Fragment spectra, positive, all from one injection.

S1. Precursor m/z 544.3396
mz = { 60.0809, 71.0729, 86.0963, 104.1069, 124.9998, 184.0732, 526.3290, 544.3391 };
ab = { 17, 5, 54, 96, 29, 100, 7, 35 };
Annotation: [M+H]+ of LPC 20:4, C28H50NO7P (rule-based lipid annotation). It comes off at 7.4 min.
Fragment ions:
544.3391 precursor
526.3290 C28H49NO6P+ (loss of H2O)
184.0732 C5H15NO4P+
124.9998 C2H6O4P+
104.1069 C5H14NO+
86.0963 C5H12N+
60.0809 C3H10N+

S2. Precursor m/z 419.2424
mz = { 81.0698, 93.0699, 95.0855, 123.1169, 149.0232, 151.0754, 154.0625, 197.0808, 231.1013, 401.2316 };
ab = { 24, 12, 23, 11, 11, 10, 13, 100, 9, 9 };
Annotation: The ion is C24H35O6+. Class: Prenol lipids. Estimated probability 0.99. It comes off at 7.5 min.
Fragment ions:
401.2316 C24H33O5+ (loss of H2O)
231.1013 C14H15O3+
197.0808 C10H13O4+
154.0625 C8H10O3+•
151.0754 C9H11O2+
149.0232 C8H5O3+
123.1169 C9H15+
95.0855 C7H11+
93.0699 C7H9+
81.0698 C6H9+

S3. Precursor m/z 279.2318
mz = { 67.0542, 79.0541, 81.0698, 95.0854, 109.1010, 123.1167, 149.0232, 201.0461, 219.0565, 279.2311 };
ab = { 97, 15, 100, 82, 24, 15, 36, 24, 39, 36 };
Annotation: The ion is C18H31O2+. Class: Fatty Acyls. Estimated probability 1.00. It comes off at 7.3 min.
Fragment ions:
279.2311 precursor
123.1167 C9H15+
109.1010 C8H13+
95.0854 C7H11+
81.0698 C6H9+
79.0541 C6H7+
67.0542 C5H7+

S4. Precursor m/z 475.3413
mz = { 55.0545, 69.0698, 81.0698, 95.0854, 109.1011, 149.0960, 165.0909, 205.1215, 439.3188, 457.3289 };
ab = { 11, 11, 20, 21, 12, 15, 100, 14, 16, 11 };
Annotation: The ion is C29H47O5+. Class: Prenol lipids. Estimated probability 0.99. It comes off at 7.4 min.
Fragment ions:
457.3289 C29H45O4+ (loss of H2O)
439.3188 C29H43O3+ (loss of 2 H2O)
205.1215 C13H17O2+
165.0909 C10H13O2+
149.0960 C10H13O+
109.1011 C8H13+
95.0854 C7H11+
81.0698 C6H9+
69.0698 C5H9+
55.0545 C4H7+

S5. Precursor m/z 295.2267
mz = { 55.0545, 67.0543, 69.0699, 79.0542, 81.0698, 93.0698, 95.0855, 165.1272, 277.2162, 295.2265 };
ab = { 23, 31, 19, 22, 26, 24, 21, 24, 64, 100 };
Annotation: The ion is C18H31O3+. Estimated probability 1.00. It comes off at 7.3 min.
Fragment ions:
295.2265 precursor
277.2162 C18H29O2+ (loss of H2O)
165.1272 C11H17O+
95.0855 C7H11+
93.0698 C7H9+
81.0698 C6H9+
79.0542 C6H7+
69.0699 C5H9+
67.0543 C5H7+
55.0545 C4H7+

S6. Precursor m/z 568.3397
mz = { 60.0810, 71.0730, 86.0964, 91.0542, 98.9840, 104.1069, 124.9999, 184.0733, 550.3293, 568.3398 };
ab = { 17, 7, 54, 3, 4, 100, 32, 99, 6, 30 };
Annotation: lysophosphatidylcholine; LPC 22:6; C30H50NO7P; [M+H]+. It comes off at 7.3 min.
Fragment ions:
568.3398 precursor
550.3293 C30H49NO6P+ (loss of H2O)
184.0733 C5H15NO4P+
124.9999 C2H6O4P+
104.1069 C5H14NO+
86.0964 C5H12N+
60.0810 C3H10N+

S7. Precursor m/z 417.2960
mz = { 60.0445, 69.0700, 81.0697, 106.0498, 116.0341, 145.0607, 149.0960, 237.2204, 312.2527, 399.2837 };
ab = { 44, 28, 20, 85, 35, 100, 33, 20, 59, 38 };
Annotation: Ion C21H41N2O6+, likely [M+H]+ of C21H40N2O6; structure open. Class: Carboxylic acids and derivatives. Estimated probability 0.97. It comes off at 7.3 min.
Fragment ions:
399.2837 C21H39N2O5+ (loss of H2O)
312.2527 C18H34NO3+
237.2204 C16H29O+
149.0960 C10H13O+
145.0607 C5H9N2O3+
116.0341 C4H6NO3+
106.0498 C3H8NO3+
81.0697 C6H9+
69.0700 C5H9+
60.0445 C2H6NO+
Structure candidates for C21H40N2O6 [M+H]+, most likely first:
0.15 CCCCCCCCCCCCCC(O)CC(=O)NCC(=O)NC(CO)C(=O)O (in silico)
0.06 CC(C)CCCCCCCCCCC(O)CC(=O)NCC(=O)NC(CO)C(=O)O (in silico)
0.79 other

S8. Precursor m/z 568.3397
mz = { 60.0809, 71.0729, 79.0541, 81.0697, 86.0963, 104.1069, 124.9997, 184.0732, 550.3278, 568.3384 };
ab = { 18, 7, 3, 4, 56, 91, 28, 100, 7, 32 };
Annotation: lysophosphatidylcholine; LPC 22:6; C30H50NO7P; [M+H]+. It comes off at 7.4 min.
Fragment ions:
568.3384 precursor
550.3278 C30H49NO6P+ (loss of H2O)
184.0732 C5H15NO4P+
124.9997 C2H6O4P+
104.1069 C5H14NO+
86.0963 C5H12N+
81.0697 C6H9+
60.0809 C3H10N+

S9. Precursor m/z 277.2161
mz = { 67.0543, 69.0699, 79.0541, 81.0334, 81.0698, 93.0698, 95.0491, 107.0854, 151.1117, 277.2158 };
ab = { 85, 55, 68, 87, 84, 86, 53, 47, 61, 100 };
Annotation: The ion is C18H29O2+. Estimated probability 1.00. It comes off at 7.4 min.
Fragment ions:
277.2158 precursor
151.1117 C10H15O+
107.0854 C8H11+
95.0491 C6H7O+
93.0698 C7H9+
81.0698 C6H9+
81.0334 C5H5O+
79.0541 C6H7+
69.0699 C5H9+
67.0543 C5H7+

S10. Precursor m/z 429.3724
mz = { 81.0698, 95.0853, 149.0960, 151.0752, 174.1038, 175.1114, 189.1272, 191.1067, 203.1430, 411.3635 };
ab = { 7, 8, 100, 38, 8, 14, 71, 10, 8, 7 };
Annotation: The ion is C29H49O2+. Class: Prenol lipids. Estimated probability 1.00. It comes off at 7.3 min.
Fragment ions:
411.3635 C29H47O+ (loss of H2O)
203.1430 C14H19O+
191.1067 C12H15O2+
189.1272 C13H17O+
175.1114 C12H15O+
151.0752 C9H11O2+
149.0960 C10H13O+
95.0853 C7H11+
81.0698 C6H9+

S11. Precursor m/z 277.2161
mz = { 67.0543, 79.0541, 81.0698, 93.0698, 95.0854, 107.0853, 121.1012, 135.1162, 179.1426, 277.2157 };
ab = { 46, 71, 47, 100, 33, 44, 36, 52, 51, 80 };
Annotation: The ion is C18H29O2+. Estimated probability 1.00. It comes off at 7.4 min.
Fragment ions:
277.2157 precursor
179.1426 C12H19O+ (loss of C6H10O)
135.1162 C10H15+
121.1012 C9H13+
107.0853 C8H11+
95.0854 C7H11+
93.0698 C7H9+
81.0698 C6H9+
79.0541 C6H7+
67.0543 C5H7+

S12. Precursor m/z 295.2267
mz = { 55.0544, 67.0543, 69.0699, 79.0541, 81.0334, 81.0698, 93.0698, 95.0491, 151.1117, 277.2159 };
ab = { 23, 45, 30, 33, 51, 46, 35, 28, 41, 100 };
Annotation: The ion is C18H31O3+. Estimated probability 1.00. It comes off at 7.4 min.
Fragment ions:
277.2159 C18H29O2+ (loss of H2O)
151.1117 C10H15O+
95.0491 C6H7O+
93.0698 C7H9+
81.0698 C6H9+
81.0334 C5H5O+
79.0541 C6H7+
69.0699 C5H9+
67.0543 C5H7+
55.0544 C4H7+

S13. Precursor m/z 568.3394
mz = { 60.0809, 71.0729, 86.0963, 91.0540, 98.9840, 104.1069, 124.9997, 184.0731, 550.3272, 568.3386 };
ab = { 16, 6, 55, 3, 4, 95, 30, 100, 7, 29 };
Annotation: [M+H]+ of LPC 22:6, C30H50NO7P (rule-based lipid annotation). It comes off at 7.3 min.
Fragment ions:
568.3386 precursor
550.3272 C30H49NO6P+ (loss of H2O)
184.0731 C5H15NO4P+
124.9997 C2H6O4P+
104.1069 C5H14NO+
86.0963 C5H12N+
60.0809 C3H10N+

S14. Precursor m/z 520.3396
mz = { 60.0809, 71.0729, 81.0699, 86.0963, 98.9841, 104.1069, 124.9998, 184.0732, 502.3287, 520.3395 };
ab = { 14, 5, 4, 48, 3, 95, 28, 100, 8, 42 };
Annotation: lysophosphatidylcholine; LPC 18:2; C26H50NO7P; [M+H]+. Double-bond position and branching are not determined. It comes off at 7.3 min.
Fragment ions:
520.3395 precursor
502.3287 C26H49NO6P+ (loss of H2O)
184.0732 C5H15NO4P+
124.9998 C2H6O4P+
104.1069 C5H14NO+
86.0963 C5H12N+
60.0809 C3H10N+

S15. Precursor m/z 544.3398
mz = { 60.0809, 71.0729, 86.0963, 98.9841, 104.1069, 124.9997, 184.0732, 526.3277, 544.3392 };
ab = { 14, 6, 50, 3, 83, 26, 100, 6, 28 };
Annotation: Level 3: LPC 20:4 | C28H50NO7P | [M+H]+. It comes off at 7.4 min.
Fragment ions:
544.3392 precursor
526.3277 C28H49NO6P+ (loss of H2O)
184.0732 C5H15NO4P+
124.9997 C2H6O4P+
104.1069 C5H14NO+
86.0963 C5H12N+
60.0809 C3H10N+

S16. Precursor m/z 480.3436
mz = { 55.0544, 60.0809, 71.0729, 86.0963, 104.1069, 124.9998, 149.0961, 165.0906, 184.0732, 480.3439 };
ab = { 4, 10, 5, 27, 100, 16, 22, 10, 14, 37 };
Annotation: The ion is C24H51NO6P+. Class: Glycerophospholipids. Estimated probability 1.00. It comes off at 7.3 min.
Fragment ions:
480.3439 precursor
184.0732 C5H15NO4P+
165.0906 C10H13O2+
149.0961 C10H13O+
124.9998 C2H6O4P+
104.1069 C5H14NO+
86.0963 C5H12N+
60.0809 C3H10N+

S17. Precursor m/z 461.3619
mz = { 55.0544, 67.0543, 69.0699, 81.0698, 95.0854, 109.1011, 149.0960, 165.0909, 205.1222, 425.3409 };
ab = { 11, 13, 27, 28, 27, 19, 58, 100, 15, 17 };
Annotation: The ion is C29H49O4+. Class: Prenol lipids. Estimated probability 1.00. It comes off at 7.5 min.
Fragment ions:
425.3409 C29H45O2+ (loss of 2 H2O)
205.1222 C13H17O2+
165.0909 C10H13O2+
149.0960 C10H13O+
109.1011 C8H13+
95.0854 C7H11+
81.0698 C6H9+
69.0699 C5H9+
67.0543 C5H7+
55.0544 C4H7+

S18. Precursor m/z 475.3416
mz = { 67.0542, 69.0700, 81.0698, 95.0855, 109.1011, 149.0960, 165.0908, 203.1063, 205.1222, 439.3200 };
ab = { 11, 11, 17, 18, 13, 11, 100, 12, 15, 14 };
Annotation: The ion is C29H47O5+. Class: Prenol lipids. Estimated probability 0.99. It comes off at 7.4 min.
Fragment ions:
439.3200 C29H43O3+ (loss of 2 H2O)
205.1222 C13H17O2+
203.1063 C13H15O2+
165.0908 C10H13O2+
149.0960 C10H13O+
109.1011 C8H13+
95.0855 C7H11+
81.0698 C6H9+
69.0700 C5H9+
67.0542 C5H7+

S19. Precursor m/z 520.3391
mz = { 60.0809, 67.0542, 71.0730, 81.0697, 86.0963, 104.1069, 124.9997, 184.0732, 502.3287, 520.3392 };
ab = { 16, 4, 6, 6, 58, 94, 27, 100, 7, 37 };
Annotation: Lipid: LPC 18:2 (C26H50NO7P, [M+H]+). It comes off at 7.4 min.
Fragment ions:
520.3392 precursor
502.3287 C26H49NO6P+ (loss of H2O)
184.0732 C5H15NO4P+
124.9997 C2H6O4P+
104.1069 C5H14NO+
86.0963 C5H12N+
81.0697 C6H9+
67.0542 C5H7+
60.0809 C3H10N+

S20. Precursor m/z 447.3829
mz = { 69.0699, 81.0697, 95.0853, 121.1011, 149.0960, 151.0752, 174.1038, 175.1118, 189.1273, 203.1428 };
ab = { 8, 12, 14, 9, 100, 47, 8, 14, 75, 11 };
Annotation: The ion is C29H51O3+. Class: Prenol lipids. Estimated probability 1.00. It comes off at 7.4 min.
Fragment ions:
203.1428 C14H19O+
189.1273 C13H17O+
175.1118 C12H15O+
151.0752 C9H11O2+
149.0960 C10H13O+
121.1011 C9H13+
95.0853 C7H11+
81.0697 C6H9+
69.0699 C5H9+

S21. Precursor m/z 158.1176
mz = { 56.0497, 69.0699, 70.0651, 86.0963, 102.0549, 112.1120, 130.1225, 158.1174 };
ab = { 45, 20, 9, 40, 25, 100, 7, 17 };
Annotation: Ion C8H16NO2+, likely [M+H]+ of C8H15NO2; structure open. Estimated probability 0.87. It comes off at 7.4 min.
Fragment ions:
158.1174 precursor
130.1225 C7H16NO+ (loss of CO)
112.1120 C7H14N+ (loss of CH2O2)
102.0549 C4H8NO2+ (loss of C4H8)
86.0963 C5H12N+ (loss of C3H4O2)
70.0651 C4H8N+ (loss of C4H8O2)
69.0699 C5H9+ (loss of C3H7NO2)
56.0497 C3H6N+
Structure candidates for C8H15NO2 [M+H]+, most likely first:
0.13 2-(ethenylamino)-4-methylpentanoic acid, C=CNC(CC(C)C)C(=O)O
0.04 2-methyl-4-(2-methylpropyl)-1,3-oxazolidin-5-one, CC(C)CC1NC(C)OC1=O
0.83 other

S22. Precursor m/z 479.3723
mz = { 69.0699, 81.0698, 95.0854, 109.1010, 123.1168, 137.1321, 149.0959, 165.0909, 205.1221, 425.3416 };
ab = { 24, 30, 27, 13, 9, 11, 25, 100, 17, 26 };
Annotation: The ion is C29H51O5+. Class: Prenol lipids. Estimated probability 1.00. It comes off at 7.5 min.
Fragment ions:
425.3416 C29H45O2+ (loss of 3 H2O)
205.1221 C13H17O2+
165.0909 C10H13O2+
149.0959 C10H13O+
137.1321 C10H17+
123.1168 C9H15+
109.1010 C8H13+
95.0854 C7H11+
81.0698 C6H9+
69.0699 C5H9+

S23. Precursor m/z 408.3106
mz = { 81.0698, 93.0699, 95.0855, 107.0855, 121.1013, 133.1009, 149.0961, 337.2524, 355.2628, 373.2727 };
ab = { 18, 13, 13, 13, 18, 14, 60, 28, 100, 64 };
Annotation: The ion is C24H42NO4+. Class: Steroids and steroid derivatives. Estimated probability 1.00. It comes off at 7.3 min.
Fragment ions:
373.2727 C24H37O3+ (loss of H2O + NH3)
355.2628 C24H35O2+ (loss of 2 H2O + NH3)
337.2524 C24H33O+ (loss of H9NO3)
149.0961 C10H13O+
133.1009 C10H13+
121.1013 C9H13+
107.0855 C8H11+
95.0855 C7H11+
93.0699 C7H9+
81.0698 C6H9+

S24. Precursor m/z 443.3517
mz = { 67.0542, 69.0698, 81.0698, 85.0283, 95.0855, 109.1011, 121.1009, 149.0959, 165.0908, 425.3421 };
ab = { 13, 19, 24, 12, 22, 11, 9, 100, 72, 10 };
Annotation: The ion is C29H47O3+. Class: Prenol lipids. Estimated probability 0.99. It comes off at 7.5 min.
Fragment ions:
425.3421 C29H45O2+ (loss of H2O)
165.0908 C10H13O2+
149.0959 C10H13O+
121.1009 C9H13+
109.1011 C8H13+
95.0855 C7H11+
85.0283 C4H5O2+
81.0698 C6H9+
69.0698 C5H9+
67.0542 C5H7+

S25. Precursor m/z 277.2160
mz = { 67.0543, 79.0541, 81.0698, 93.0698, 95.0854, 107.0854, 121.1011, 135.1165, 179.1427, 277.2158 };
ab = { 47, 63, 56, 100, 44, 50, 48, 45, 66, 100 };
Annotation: The ion is C18H29O2+. Estimated probability 1.00. It comes off at 7.3 min.
Fragment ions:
277.2158 precursor
179.1427 C12H19O+ (loss of C6H10O)
135.1165 C10H15+
121.1011 C9H13+
107.0854 C8H11+
95.0854 C7H11+
93.0698 C7H9+
81.0698 C6H9+
79.0541 C6H7+
67.0543 C5H7+

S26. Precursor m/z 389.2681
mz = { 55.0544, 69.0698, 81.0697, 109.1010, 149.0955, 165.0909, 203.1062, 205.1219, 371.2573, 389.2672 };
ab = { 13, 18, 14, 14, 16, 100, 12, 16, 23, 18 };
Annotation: The ion is C24H37O4+. Class: Prenol lipids. Estimated probability 1.00. It comes off at 7.5 min.
Fragment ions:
389.2672 precursor
371.2573 C24H35O3+ (loss of H2O)
205.1219 C13H17O2+
203.1062 C13H15O2+
165.0909 C10H13O2+
149.0955 C10H13O+
109.1010 C8H13+
81.0697 C6H9+
69.0698 C5H9+
55.0544 C4H7+

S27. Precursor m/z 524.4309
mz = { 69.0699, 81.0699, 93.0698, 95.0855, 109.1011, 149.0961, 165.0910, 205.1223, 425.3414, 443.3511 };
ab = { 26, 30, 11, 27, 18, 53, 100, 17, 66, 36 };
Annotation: Tentative composition C31H58NO5+. Estimated probability 0.82. It comes off at 7.5 min.
Fragment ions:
443.3511 C29H47O3+ (loss of C2H11NO2)
425.3414 C29H45O2+ (loss of C2H13NO3)
205.1223 C13H17O2+
165.0910 C10H13O2+
149.0961 C10H13O+
109.1011 C8H13+
95.0855 C7H11+
93.0698 C7H9+
81.0699 C6H9+
69.0699 C5H9+

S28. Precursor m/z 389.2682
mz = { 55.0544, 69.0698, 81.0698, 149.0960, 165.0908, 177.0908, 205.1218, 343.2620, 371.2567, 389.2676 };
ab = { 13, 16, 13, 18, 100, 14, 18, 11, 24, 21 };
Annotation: The ion is C24H37O4+. Class: Prenol lipids. Estimated probability 1.00. It comes off at 7.3 min.
Fragment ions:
389.2676 precursor
371.2567 C24H35O3+ (loss of H2O)
343.2620 C23H35O2+ (loss of CH2O2)
205.1218 C13H17O2+
177.0908 C11H13O2+
165.0908 C10H13O2+
149.0960 C10H13O+
81.0698 C6H9+
69.0698 C5H9+
55.0544 C4H7+

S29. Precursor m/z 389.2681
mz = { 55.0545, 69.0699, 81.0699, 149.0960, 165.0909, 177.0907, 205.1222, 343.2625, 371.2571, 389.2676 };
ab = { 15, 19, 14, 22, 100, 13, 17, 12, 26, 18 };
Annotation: The ion is C24H37O4+. Class: Prenol lipids. Estimated probability 1.00. It comes off at 7.3 min.
Fragment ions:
389.2676 precursor
371.2571 C24H35O3+ (loss of H2O)
343.2625 C23H35O2+ (loss of CH2O2)
205.1222 C13H17O2+
177.0907 C11H13O2+
165.0909 C10H13O2+
149.0960 C10H13O+
81.0699 C6H9+
69.0699 C5H9+
55.0545 C4H7+

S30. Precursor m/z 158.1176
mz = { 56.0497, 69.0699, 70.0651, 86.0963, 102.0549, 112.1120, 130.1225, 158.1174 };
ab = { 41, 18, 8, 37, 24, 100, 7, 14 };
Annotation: Ion C8H16NO2+, likely [M+H]+ of C8H15NO2; structure open. Class: Carboxylic acids and derivatives. Estimated probability 0.87. It comes off at 7.3 min.
Fragment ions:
158.1174 precursor
130.1225 C7H16NO+ (loss of CO)
112.1120 C7H14N+ (loss of CH2O2)
102.0549 C4H8NO2+ (loss of C4H8)
86.0963 C5H12N+ (loss of C3H4O2)
70.0651 C4H8N+ (loss of C4H8O2)
69.0699 C5H9+ (loss of C3H7NO2)
56.0497 C3H6N+
Structure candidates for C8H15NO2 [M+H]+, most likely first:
0.13 2-(ethenylamino)-4-methylpentanoic acid, C=CNC(CC(C)C)C(=O)O
0.04 2-methyl-4-(2-methylpropyl)-1,3-oxazolidin-5-one, CC(C)CC1NC(C)OC1=O
0.83 other

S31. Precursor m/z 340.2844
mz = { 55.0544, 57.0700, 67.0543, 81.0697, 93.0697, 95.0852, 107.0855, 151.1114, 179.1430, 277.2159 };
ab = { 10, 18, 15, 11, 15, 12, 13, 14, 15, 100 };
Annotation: The ion is C20H38NO3+. Estimated probability 1.00. It comes off at 7.4 min.
Fragment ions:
277.2159 C18H29O2+ (loss of C2H9NO)
179.1430 C12H19O+
151.1114 C10H15O+
107.0855 C8H11+
95.0852 C7H11+
93.0697 C7H9+
81.0697 C6H9+
67.0543 C5H7+
57.0700 C4H9+
55.0544 C4H7+

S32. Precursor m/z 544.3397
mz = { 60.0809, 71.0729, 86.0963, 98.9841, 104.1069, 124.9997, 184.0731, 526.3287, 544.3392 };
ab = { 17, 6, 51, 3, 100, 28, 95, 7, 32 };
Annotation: Lipid: LPC 20:4 (C28H50NO7P, [M+H]+). It comes off at 7.3 min.
Fragment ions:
544.3392 precursor
526.3287 C28H49NO6P+ (loss of H2O)
184.0731 C5H15NO4P+
124.9997 C2H6O4P+
104.1069 C5H14NO+
86.0963 C5H12N+
60.0809 C3H10N+

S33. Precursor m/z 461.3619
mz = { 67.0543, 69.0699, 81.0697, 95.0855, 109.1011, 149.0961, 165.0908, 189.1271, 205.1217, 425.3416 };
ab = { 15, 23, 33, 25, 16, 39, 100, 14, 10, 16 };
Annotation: The ion is C29H49O4+. Class: Prenol lipids. Estimated probability 1.00. It comes off at 7.4 min.
Fragment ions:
425.3416 C29H45O2+ (loss of 2 H2O)
205.1217 C13H17O2+
189.1271 C13H17O+
165.0908 C10H13O2+
149.0961 C10H13O+
109.1011 C8H13+
95.0855 C7H11+
81.0697 C6H9+
69.0699 C5H9+
67.0543 C5H7+

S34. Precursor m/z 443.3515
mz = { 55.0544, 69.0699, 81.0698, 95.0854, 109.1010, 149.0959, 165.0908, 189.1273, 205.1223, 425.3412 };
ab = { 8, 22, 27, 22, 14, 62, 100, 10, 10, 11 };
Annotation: The ion is C29H47O3+. Class: Prenol lipids. Estimated probability 1.00. It comes off at 7.4 min.
Fragment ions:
425.3412 C29H45O2+ (loss of H2O)
205.1223 C13H17O2+
189.1273 C13H17O+
165.0908 C10H13O2+
149.0959 C10H13O+
109.1010 C8H13+
95.0854 C7H11+
81.0698 C6H9+
69.0699 C5H9+
55.0544 C4H7+

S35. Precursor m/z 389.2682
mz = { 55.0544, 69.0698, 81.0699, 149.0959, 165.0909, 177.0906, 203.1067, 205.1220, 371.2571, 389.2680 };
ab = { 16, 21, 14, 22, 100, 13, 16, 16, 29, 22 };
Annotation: Ion C24H37O4+, likely [M+H]+ of C24H36O4; structure open. Class: Prenol lipids. Estimated probability 0.88. It comes off at 7.4 min.
Fragment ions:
389.2680 precursor
371.2571 C24H35O3+ (loss of H2O)
205.1220 C13H17O2+
203.1067 C13H15O2+
177.0906 C11H13O2+
165.0909 C10H13O2+
149.0959 C10H13O+
81.0699 C6H9+
69.0698 C5H9+
55.0544 C4H7+
Structure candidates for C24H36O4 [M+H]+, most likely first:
0.15 CC(=CCCC(C)CCCC1(C)CCc2c(C)c(O)c(C)c(C)c2O1)C(=O)O (in silico)
0.85 other

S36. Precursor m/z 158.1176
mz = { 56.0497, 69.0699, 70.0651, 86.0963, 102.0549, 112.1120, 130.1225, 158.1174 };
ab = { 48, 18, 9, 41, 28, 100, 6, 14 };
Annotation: Ion C8H16NO2+, likely [M+H]+ of C8H15NO2; structure open. Estimated probability 0.87. It comes off at 7.4 min.
Fragment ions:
158.1174 precursor
130.1225 C7H16NO+ (loss of CO)
112.1120 C7H14N+ (loss of CH2O2)
102.0549 C4H8NO2+ (loss of C4H8)
86.0963 C5H12N+ (loss of C3H4O2)
70.0651 C4H8N+ (loss of C4H8O2)
69.0699 C5H9+ (loss of C3H7NO2)
56.0497 C3H6N+
Structure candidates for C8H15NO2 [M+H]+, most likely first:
0.13 2-(ethenylamino)-4-methylpentanoic acid, C=CNC(CC(C)C)C(=O)O
0.04 2-methyl-4-(2-methylpropyl)-1,3-oxazolidin-5-one, CC(C)CC1NC(C)OC1=O
0.83 other

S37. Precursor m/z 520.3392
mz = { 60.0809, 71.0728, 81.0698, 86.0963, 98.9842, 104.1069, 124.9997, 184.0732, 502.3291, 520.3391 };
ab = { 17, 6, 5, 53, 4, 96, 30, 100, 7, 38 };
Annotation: Lipid: LPC 18:2 (C26H50NO7P, [M+H]+). It comes off at 7.4 min.
Fragment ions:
520.3391 precursor
502.3291 C26H49NO6P+ (loss of H2O)
184.0732 C5H15NO4P+
124.9997 C2H6O4P+
104.1069 C5H14NO+
98.9842 H4O4P+
86.0963 C5H12N+
81.0698 C6H9+
60.0809 C3H10N+

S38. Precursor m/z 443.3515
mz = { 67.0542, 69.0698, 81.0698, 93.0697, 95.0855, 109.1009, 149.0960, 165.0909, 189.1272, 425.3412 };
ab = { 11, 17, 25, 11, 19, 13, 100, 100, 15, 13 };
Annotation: The ion is C29H47O3+. Class: Prenol lipids. Estimated probability 0.99. It comes off at 7.4 min.
Fragment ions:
425.3412 C29H45O2+ (loss of H2O)
189.1272 C13H17O+
165.0909 C10H13O2+
149.0960 C10H13O+
109.1009 C8H13+
95.0855 C7H11+
93.0697 C7H9+
81.0698 C6H9+
69.0698 C5H9+
67.0542 C5H7+

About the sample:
Organism or sample type: Mus musculus
MS platform: Q Exactive
Study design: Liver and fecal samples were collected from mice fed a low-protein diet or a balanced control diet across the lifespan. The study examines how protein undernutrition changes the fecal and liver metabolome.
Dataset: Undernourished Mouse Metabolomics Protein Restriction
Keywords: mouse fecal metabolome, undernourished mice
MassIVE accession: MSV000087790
